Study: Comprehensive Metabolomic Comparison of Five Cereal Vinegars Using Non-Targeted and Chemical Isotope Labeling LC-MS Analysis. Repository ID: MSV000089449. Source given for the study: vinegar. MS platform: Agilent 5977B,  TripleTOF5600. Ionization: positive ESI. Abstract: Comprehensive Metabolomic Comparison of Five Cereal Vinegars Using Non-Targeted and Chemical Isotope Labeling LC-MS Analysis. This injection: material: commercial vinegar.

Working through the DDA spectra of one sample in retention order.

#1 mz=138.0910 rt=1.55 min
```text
  (50.019 20.61)
  (51.026 76.51)
  (53.042 9.05)
  (55.021 3.21)
  (63.025 3.12)
  (65.041 28.56)
  (66.049 5.83)
  (74.017 2.47)
  (75.025 3.13)
  (77.040 100.00) (C6H5+ (C2H7NO lost))
  (78.048 9.63)
  (91.055 57.62) (C7H7+ (CH5NO lost))
  (93.071 14.28) (C7H9+ (CH3NO lost))
  (94.042 12.88) (C6H6O+•)
  (102.047 12.74) (C8H6+•)
  (103.055 28.03) (C8H7+ (H2O + NH3 lost))
  (119.050 2.53)
  (121.065 24.91) (C8H9O+ (NH3 lost))
```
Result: Ion formula C8H12NO+; adduct and structure open. Confidence 1.00.

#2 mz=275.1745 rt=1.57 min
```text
  (77.038 10.49) (C6H5+)
  (91.053 7.46) (C7H7+)
  (93.069 7.87) (C7H9+)
  (103.053 14.18) (C8H7+)
  (121.064 100.00) (C8H9O+)
  (138.090 16.35)
```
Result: Ion formula C16H23N2O2+; adduct and structure open. Confidence 0.96.
Candidates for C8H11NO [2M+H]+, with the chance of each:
0.30 Tyramine, NCCc1ccc(O)cc1
0.10 m-Tyramine, NCCc1cccc(O)c1
0.05 2-(2-aminoethyl)phenol, NCCc1ccccc1O
0.55 other

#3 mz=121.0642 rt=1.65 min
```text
  (50.018 21.83)
  (51.026 55.37)
  (53.005 2.42)
  (53.041 4.42)
  (63.026 2.48)
  (65.007 2.31)
  (65.040 22.02) (C5H5+ (C3H4O lost))
  (66.047 3.86)
  (74.016 2.48)
  (75.025 2.50)
  (77.039 100.00) (C6H5+ (C2H4O lost))
  (78.048 3.43)
  (91.053 28.20) (C7H7+ (CH2O lost))
  (93.031 2.11)
  (93.067 4.27)
  (94.042 5.86)
  (102.046 6.46)
  (103.052 18.19)
  (121.063 5.72)
```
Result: Ion formula C8H9O+; adduct and structure open. Confidence 1.00.

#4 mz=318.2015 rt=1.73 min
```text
  (55.057 5.89)
  (69.072 11.35)
  (72.083 40.94)
  (86.098 100.00) (C5H12N+)
  (157.133 19.24) (C8H17N2O+)
  (185.131 2.26)
  (185.164 47.19) (C10H21N2O+)
  (187.108 3.18)
  (205.083 2.03)
  (205.120 10.14) (C8H17N2O4+)
  (213.158 14.09)
  (300.191 2.75)
```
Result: Likely formula C14H27N3O5 ([M+H]+, ion C14H28N3O5+). Confidence 0.98.
Candidates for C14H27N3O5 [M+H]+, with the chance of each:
0.13 Val-Ile-Ser, CCC(C)C(NC(=O)C(N)C(C)C)C(=O)NC(CO)C(=O)O
0.06 Val-Leu-Ser, CC(C)CC(NC(=O)C(N)C(C)C)C(=O)NC(CO)C(=O)O
0.06 Ile-Val-Ser, CCC(C)C(N)C(=O)NC(C(=O)NC(CO)C(=O)O)C(C)C
0.03 Leu-Val-Ser, CC(C)CC(N)C(=O)NC(C(=O)NC(CO)C(=O)O)C(C)C
0.72 other

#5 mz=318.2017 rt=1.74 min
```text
  (55.057 5.36)
  (69.072 13.35)
  (72.083 39.70)
  (86.097 100.00) (C5H12N+)
  (157.136 19.29)
  (185.132 2.14)
  (185.166 52.69) (C10H21N2O+)
  (187.111 4.13)
  (205.118 10.77) (C8H17N2O4+)
  (213.159 15.94) (C11H21N2O2+)
```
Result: Likely formula C14H27N3O5 ([M+H]+, ion C14H28N3O5+). Class: Polypeptides. Confidence 0.97.
Candidates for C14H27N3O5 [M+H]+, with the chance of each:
0.13 Val-Ile-Ser, CCC(C)C(NC(=O)C(N)C(C)C)C(=O)NC(CO)C(=O)O
0.06 Val-Leu-Ser, CC(C)CC(NC(=O)C(N)C(C)C)C(=O)NC(CO)C(=O)O
0.06 Ile-Val-Ser, CCC(C)C(N)C(=O)NC(C(=O)NC(CO)C(=O)O)C(C)C
0.03 Leu-Val-Ser, CC(C)CC(N)C(=O)NC(C(=O)NC(CO)C(=O)O)C(C)C
0.72 other
